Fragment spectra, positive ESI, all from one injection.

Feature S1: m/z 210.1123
210.113	100	C11H16NO3+ precursor
96.044	59	C5H6NO+ (loss of C6H10O2)
135.044	17	C8H7O2+ (loss of C3H9NO)
125.071	15
192.102	13	C11H14NO2+ (loss of H2O)
164.071	11	C9H10NO2+ (loss of C2H6O)
105.034	11	C7H5O+ (loss of C4H11NO2)
163.087	10
140.034	7	C6H6NO3+ (loss of C5H10)
69.070	7	C5H9+ (loss of C6H7NO3)
149.060	6	C9H9O2+ (loss of C2H7NO)
182.081	6	C9H12NO3+ (loss of C2H4)
191.082	5
98.060	5	C5H8NO+ (loss of C6H8O2)
164.107	5	C10H14NO+ (loss of CH2O2)
192.066	4
154.061	4
81.034	4	C5H5O+ (loss of C6H11NO2)
165.103	4
109.076	4
124.076	3	C7H10NO+ (loss of C4H6O2)
84.081	3	C5H10N+ (loss of C6H6O3)
What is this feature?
The ion is C11H16NO3+. (p = 0.99). Observed at 1.2 min.

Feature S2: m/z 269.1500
164.107	100	C10H14NO+ (loss of C3H7NO3)
130.050	89	C5H8NO3+ (loss of C8H13NO)
269.150	53	C13H21N2O4+ precursor
123.044	46	C7H7O2+ (loss of C6H14N2O2)
95.049	43	C6H7O+ (loss of C7H14N2O3)
84.081	42	C5H10N+ (loss of C8H11NO4)
136.076	41	C8H10NO+ (loss of C5H11NO3)
82.065	38	C5H8N+ (loss of C8H13NO4)
181.098	37	C9H13N2O2+ (loss of C4H8O2)
84.045	33	C4H6NO+ (loss of C9H15NO3)
95.086	28	C7H11+ (loss of C6H10N2O4)
223.145	27	C12H19N2O2+ (loss of CH2O2)
181.134	24	C10H17N2O+ (loss of C3H4O3)
209.129	21	C11H17N2O2+ (loss of C2H4O2)
123.081	21	C8H11O+ (loss of C5H10N2O3)
183.113	21	C9H15N2O2+ (loss of C4H6O2)
163.087	20	C9H11N2O+ (loss of C4H10O3)
180.012	20
81.034	19	C5H5O+ (loss of C8H16N2O3)
81.070	19	C6H9+ (loss of C7H12N2O4)
227.102	19	C10H15N2O4+ (loss of C3H6)
140.071	17	C7H10NO2+ (loss of C6H11NO2)
What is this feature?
C13H21N2O4+; most likely C13H20N2O4 as [M+H]+. No structure assigned. (p = 0.74). Observed at 1.2 min.

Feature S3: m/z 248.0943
231.069	100	C10H15O4S+ (loss of NH3)
107.049	94	C7H7O+ (loss of C3H11NO3S)
171.065	66	C8H11O4+ (loss of C2H7NS)
132.044	58
135.044	49	C8H7O2+ (loss of C2H11NO2S)
91.054	37	C7H7+ (loss of C3H11NO4S)
248.092	36
153.055	33	C8H9O3+ (loss of C2H9NOS)
129.066	26
84.045	23
130.050	20
83.049	20	C5H7O+ (loss of C5H11NO3S)
125.060	17	C7H9O2+ (loss of C3H9NO2S)
146.060	17
79.055	15	C6H7+ (loss of C4H11NO4S)
109.029	11	C6H5O2+ (loss of C4H13NO2S)
95.049	10	C6H7O+ (loss of C4H11NO3S)
202.086	10
136.076	9
143.016	8	C6H7O2S+ (loss of C4H11NO2)
86.097	7
111.044	7	C6H7O2+ (loss of C4H11NO2S)
What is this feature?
The ion is C10H18NO4S+. (p = 0.97). Observed at 1.2 min.

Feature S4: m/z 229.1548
116.071	100	C5H10NO2+ (loss of C6H11NO)
86.097	67	C5H12N+ (loss of C6H9NO3)
183.113	64	C9H15N2O2+ (loss of C2H6O)
155.118	63	C8H15N2O+ (loss of C3H6O2)
115.050	36	C4H7N2O2+ (loss of C7H14O)
229.156	16	C11H21N2O3+ precursor
70.065	14	C4H8N+ (loss of C7H13NO3)
138.091	13	C8H12NO+ (loss of C3H9NO2)
69.070	7	C5H9+ (loss of C6H12N2O3)
127.087	6	C6H11N2O+ (loss of C5H10O2)
99.055	5	C4H7N2O+ (loss of C7H14O2)
211.145	5	C11H19N2O2+ (loss of H2O)
141.102	4	C7H13N2O+ (loss of C4H8O2)
137.060	4	C8H9O2+ (loss of C3H12N2O)
70.029	4	C3H4NO+ (loss of C8H17NO2)
112.112	4	C7H14N+ (loss of C4H7NO3)
What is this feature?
C11H21N2O3+; most likely C11H20N2O3 as [M+H]+. No structure assigned. (p = 0.90). Observed at 1.2 min.

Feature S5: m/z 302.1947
85.029	100	C4H5O2+
302.196	60	C15H28NO5+ precursor
127.075	54	C7H11O2+ (loss of C8H17NO3)
123.081	21	C8H11O+ (loss of C7H17NO4)
95.086	19	C7H11+
81.070	18	C6H9+
60.081	17	C3H10N+
130.050	14	C5H8NO3+ (loss of C10H20O2)
137.060	12	C8H9O2+ (loss of C7H19NO3)
84.045	11	C4H6NO+
103.039	10	C4H7O3+ (loss of C11H21NO2)
141.091	9	C8H13O2+ (loss of C7H15NO3)
172.097	9	C8H14NO3+ (loss of C7H14O2)
109.065	7	C7H9O+ (loss of C8H19NO4)
225.112	7	C12H17O4+ (loss of C3H11NO)
129.066	7
127.039	6	C6H7O3+ (loss of C9H21NO2)
113.060	6	C6H9O2+ (loss of C9H19NO3)
154.086	5	C8H12NO2+ (loss of C7H16O3)
243.086	5
144.102	4	C7H14NO2+ (loss of C8H14O3)
147.077	4
Annotation?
Fragments are those of a acylcarnitine. Mass fits CAR 8:1;O, C15H27NO5, as [M+H]+. Observed at 1.3 min.

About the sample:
Source: Homo sapiens
Instrument: Q Exactive
Study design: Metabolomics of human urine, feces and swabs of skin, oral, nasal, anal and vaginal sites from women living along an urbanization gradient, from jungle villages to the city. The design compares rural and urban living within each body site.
Sample: method: C18 positive ESI, Q Exactive; clinical group: healthy; material: urine; extract: methanol
Dataset: Amerindians UrbanizationGradient
